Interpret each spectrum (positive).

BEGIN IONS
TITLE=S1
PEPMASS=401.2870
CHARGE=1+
86.097 42 C5H12N+
112.087 4 C5H10N3+
115.087 4 C5H11N2O+
116.071 10 C5H10NO2+
127.087 2
130.097 3 C5H12N3O+
133.097 1
155.081 2
156.113 8 C7H14N3O+
157.109 2
158.093 11 C6H12N3O2+
169.133 2
175.119 61 C6H15N4O2+
199.180 19 C11H23N2O+
227.175 5 C12H23N2O2+
245.113 5
271.176 10 C12H23N4O3+
288.202 2
302.134 5
366.250 6 C18H32N5O3+ (H2O + NH3 lost)
384.261 4 C18H34N5O4+ (NH3 lost)
401.287 100 precursor
END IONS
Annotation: isoleucylleucylarginine, CCC(C)C(N)C(=O)NC(CC(C)C)C(=O)NC(CCCN=C(N)N)C(=O)O or a close isomer (C18H36N6O4, [M+H]+). Confidence 0.94. tR 33 s.
Candidates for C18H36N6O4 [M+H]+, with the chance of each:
leucylleucylarginine, CC(C)CC(N)C(=O)NC(CC(C)C)C(=O)NC(CCCN=C(N)N)C(=O)O (0.30)
isoleucylleucylarginine, CCC(C)C(N)C(=O)NC(CC(C)C)C(=O)NC(CCCN=C(N)N)C(=O)O (0.04)
leucylisoleucylarginine, CCC(C)C(NC(=O)C(N)CC(C)C)C(=O)NC(CCCN=C(N)N)C(=O)O (0.03)
not listed (0.63)

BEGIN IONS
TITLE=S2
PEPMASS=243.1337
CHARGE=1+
83.060 12 C4H7N2+
84.045 68 C4H6NO+
84.081 5 C5H10N+
85.084 2
86.096 100 C5H12N+
87.100 1
129.066 31 C5H9N2O2+
129.102 1
132.102 52 C6H14NO2+
141.066 3
141.102 3
142.106 4
153.147 1
169.134 4
170.102 1
197.129 93 C10H17N2O2+ (CH2O2 lost)
198.112 3
198.168 7
225.124 3
225.159 1
226.163 37
243.133 13 precursor
END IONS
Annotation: Ion formula C11H19N2O4+; adduct and structure open. Likely class: Carboxylic acids and derivatives. Confidence 1.00. tR 34 s.

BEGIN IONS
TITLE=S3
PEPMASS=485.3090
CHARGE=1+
84.044 1
84.081 6 C5H10N+
86.097 1
110.071 1
129.102 20 C6H13N2O+
144.066 15 C6H10NO3+
161.092 42 C6H13N2O3+
183.149 1
210.160 1
226.119 1
229.155 5 C11H21N2O3+
239.150 4
240.134 2
241.118 10 C11H17N2O4+
258.145 100 C11H20N3O4+
357.213 3
485.309 16 precursor
END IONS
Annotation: Ion formula C22H41N6O6+; adduct and structure open. Likely class: Carboxylic acids and derivatives. Confidence 0.96. tR 35 s.

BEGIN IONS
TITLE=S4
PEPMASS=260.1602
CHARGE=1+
83.061 36 C4H7N2+
84.045 31 C4H6NO+
84.081 49 C5H10N+
86.097 48 C5H12N+
97.076 5 C5H9N2+
101.071 6 C4H9N2O+
129.066 8 C5H9N2O2+
129.102 19 C6H13N2O+
130.086 6 C6H12NO2+
132.102 39 C6H14NO2+
141.066 4
147.077 5 C5H11N2O3+
147.113 11 C6H15N2O2+
161.129 2
176.090 3
196.145 19 C10H18N3O+ (CH2O2 + H2O lost)
197.129 51 C10H17N2O2+ (CH5NO2 lost)
200.092 8 C9H14NO4+ (C2H8N2 lost)
225.123 4 C11H17N2O3+ (H2O + NH3 lost)
242.150 100 C11H20N3O3+ (H2O lost)
243.134 39 C11H19N2O4+ (NH3 lost)
243.171 5
END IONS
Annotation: Likely formula C11H21N3O4 ([M+H]+, ion C11H22N3O4+). Likely class: Carboxylic acids and derivatives. Confidence 0.96. tR 35 s.
Candidates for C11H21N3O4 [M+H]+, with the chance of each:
Gln-Ile, CCC(C)C(NC(=O)C(N)CCC(N)=O)C(=O)O (0.10)
Gln-Leu, CC(C)CC(NC(=O)C(N)CCC(N)=O)C(=O)O (0.06)
not listed (0.84)

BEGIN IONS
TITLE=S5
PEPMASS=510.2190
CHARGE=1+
84.044 2
101.071 1
102.055 2
120.081 100 C8H10N+
129.102 2
130.050 2
131.049 3
148.061 5 C5H10NO4+
165.102 34 C9H13N2O+
170.093 2
186.092 2
198.088 2
199.072 2
217.082 4
235.092 5 C8H15N2O6+
242.081 8 C14H12NO3+
259.108 12 C14H15N2O3+
276.134 28 C14H18N3O3+
328.126 1
345.138 3
363.168 4
492.210 2
END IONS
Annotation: Likely formula C22H31N5O9 ([M+H]+, ion C22H32N5O9+). Likely class: Polypeptides. Confidence 0.99. tR 35 s.
Candidates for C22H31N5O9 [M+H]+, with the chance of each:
NC(=O)CCC(NC(=O)C(N)Cc1ccccc1)C(=O)NC(CO)C(=O)NC(CCC(=O)O)C(=O)O (in silico) (0.22)
not listed (0.78)

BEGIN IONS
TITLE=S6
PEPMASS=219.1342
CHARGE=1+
86.097 69 C5H12N+
87.055 7 C3H7N2O+
128.107 4
132.102 100 C6H14NO2+ (C3H5NO2 lost)
155.118 2 C8H15N2O+ (CH2O2 + H2O lost)
172.097 1
172.953 2
173.129 67 C8H17N2O2+ (CH2O2 lost)
201.123 11 C9H17N2O3+ (H2O lost)
219.134 22 precursor
END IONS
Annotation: Level 2: Serylleucine | C9H18N2O4 | [M+H]+ | CC(C)CC(NC(=O)C(N)CO)C(=O)O Regioisomers cannot be ruled out by MS2. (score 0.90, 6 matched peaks). tR 36 s.

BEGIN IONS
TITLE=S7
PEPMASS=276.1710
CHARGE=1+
84.081 18 C5H10N+
91.054 13 C7H7+
112.076 6 C6H10NO+
120.081 19 C8H10N+
126.055 2
129.102 8 C6H13N2O+
130.065 5 C9H8N+
138.055 7 C7H8NO2+
144.065 2
147.092 2
157.076 1
158.060 1
168.065 1
175.087 20 C10H11N2O+
186.128 6 C13H16N+ (C2H6N2O2 lost)
203.081 8 C11H11N2O2+ (C4H11N lost)
214.123 2
231.149 21 C14H19N2O+ (CH3NO lost)
259.144 100 C15H19N2O2+ (NH3 lost)
276.170 66 precursor
END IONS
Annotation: Ion formula C15H22N3O2+; adduct and structure open. Likely class: Carboxylic acids and derivatives. Confidence 0.99. tR 36 s.
Candidates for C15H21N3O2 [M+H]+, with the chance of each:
3-(4-aminobutyl)-6-benzylpiperazine-2,5-dione, NCCCCC1NC(=O)C(Cc2ccccc2)NC1=O (0.39)
not listed (0.61)

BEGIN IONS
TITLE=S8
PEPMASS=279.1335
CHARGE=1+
91.054 5 C7H7+ benzyl/tropylium
114.055 4 C5H8NO2+ (*N1CCCC1C(=O)O)
116.071 99 C5H10NO2+ (*N1CCCC1C(=O)O)
119.049 6 C8H7O+
121.065 2 C8H9O+
136.076 100 C8H10NO+ tyrosine immonium
147.044 4 C9H7O2+
215.139 2
262.107 4 C14H16NO4+ (NH3 lost)
279.134 18 precursor
END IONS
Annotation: [M+H]+, C14H18N2O4, NC(Cc1ccc(O)cc1)C(=O)N1CCCC1C(=O)O, tyrosyl-proline [level 2]. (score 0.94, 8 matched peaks). tR 36 s.

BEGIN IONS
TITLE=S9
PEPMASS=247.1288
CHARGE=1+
86.097 100 C5H12N+
88.039 30 C3H6NO2+
98.024 5 C4H4NO2+
104.053 42
110.024 4 C5H4NO2+
116.071 65 C5H10NO2+
124.039 3
132.102 54 C6H14NO2+
141.102 25 C7H13N2O+
155.118 10 C8H15N2O+ (C2H4O4 lost)
156.102 10 C8H14NO2+ (C2H5NO3 lost)
166.086 21 C9H12NO2+ (CH7NO3 lost)
183.113 9 C9H15N2O2+ (CH2O2 + H2O lost)
184.097 7 C9H14NO3+ (CH5NO2 lost)
187.108 11 C8H15N2O3+ (C2H4O2 lost)
199.107 6 C9H15N2O3+ (CH4O2 lost)
201.123 92 C9H17N2O3+ (CH2O2 lost)
212.092 16 C10H14NO4+ (H2O + NH3 lost)
223.987 3
229.118 6 C10H17N2O4+ (H2O lost)
241.997 3
247.129 14 precursor
END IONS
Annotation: Ion formula C10H19N2O5+; adduct and structure open. Likely class: Carboxylic acids and derivatives. Confidence 1.00. tR 36 s.

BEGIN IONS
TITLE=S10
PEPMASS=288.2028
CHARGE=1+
84.081 3 C5H10N+
86.097 19 C5H12N+
112.087 3 C5H10N3+
115.087 3 C5H11N2O+
116.071 7 C5H10NO2+
129.102 17 C6H13N2O+
130.098 2 C5H12N3O+
153.102 2
156.113 11 C7H14N3O+
157.109 3 C6H13N4O+
158.093 11 C6H12N3O2+
171.113 5
175.119 51 C6H15N4O2+
189.123 1
211.144 1 C11H19N2O2+ (CH7N3O lost)
228.171 2 C11H22N3O2+ (CH4N2O lost)
229.155 4 C11H21N2O3+ (CH5N3 lost)
253.166 4 C12H21N4O2+ (H2O + NH3 lost)
254.149 1
270.193 2 C12H24N5O2+ (H2O lost)
271.176 12 C12H23N4O3+ (NH3 lost)
288.203 100 precursor
END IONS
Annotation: Level 3: C12H25N5O3 | [M+H]+ | isoleucylarginine or isomer | CCC(C)C(N)C(=O)NC(CCCN=C(N)N)C(=O)O. Belongs to Organic acids and derivatives / Carboxylic acids and derivatives. tR 36 s.

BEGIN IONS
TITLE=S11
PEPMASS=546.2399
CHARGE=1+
84.044 2
102.055 3
116.070 4 C5H10NO2+
148.061 6 C5H10NO4+
157.097 16 C7H13N2O2+
167.081 2
181.061 3
185.092 31 C8H13N2O3+
187.108 11 C8H15N2O3+
199.071 7 C8H11N2O4+
203.103 100 C8H15N2O4+
215.103 2
217.082 7 C8H13N2O5+
227.066 10 C9H11N2O5+
235.092 22 C8H15N2O6+
245.077 16 C9H13N2O6+
259.129 8 C11H19N2O5+
298.139 2
302.171 2
314.134 7 C13H20N3O6+
332.145 73 C13H22N3O7+
344.145 2
END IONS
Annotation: Likely formula C22H35N5O11 ([M+H]+, ion C22H36N5O11+). Confidence 0.96. tR 37 s.
Candidates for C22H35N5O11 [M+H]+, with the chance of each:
CC(C)C(NC(=O)C(CC(=O)O)NC(=O)C(N)CCC(=O)O)C(=O)N1CCCC1C(=O)NC(CO)C(=O)O (in silico) (0.09)
CC(C)C(NC(=O)C(CCC(=O)O)NC(=O)C(N)CC(=O)O)C(=O)N1CCCC1C(=O)NC(CO)C(=O)O (in silico) (0.06)
not listed (0.85)

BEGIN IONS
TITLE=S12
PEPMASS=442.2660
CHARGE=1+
84.081 2
86.097 13 C5H12N+
115.087 1
116.071 2
129.102 3
133.061 10 C4H9N2O3+
185.165 8 C10H21N2O+
201.123 2
211.108 1
212.103 1
213.087 14 C9H13N2O4+
213.160 2
230.114 100 C9H16N3O4+
255.146 1
END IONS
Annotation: Likely formula C20H35N5O6 ([M+H]+, ion C20H36N5O6+). Confidence 0.97. tR 37 s.
Candidates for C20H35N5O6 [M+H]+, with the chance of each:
CCC(C)C(N)C(=O)NC(C(=O)N1CCCC1C(=O)NC(CC(N)=O)C(=O)O)C(C)C (in silico) (0.10)
CC(C)CC(N)C(=O)NC(C(=O)N1CCCC1C(=O)NC(CC(N)=O)C(=O)O)C(C)C (in silico) (0.07)
not listed (0.83)

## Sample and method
Species: Bacillus subtilis
Mass spectrometer: Q-Exactive
Study design: LC-MS/MS data from Bacillus subtilis cultures used as test data for an MZmine and GNPS tutorial. The design compares a wild type with a surfactin (srf) knockout and a post-interaction sample.
Project: SystemWide MS course MZmine-GNPS tutorial Test Data
Tags: Metabolomics, MZmine, GNPS, test data
MassIVE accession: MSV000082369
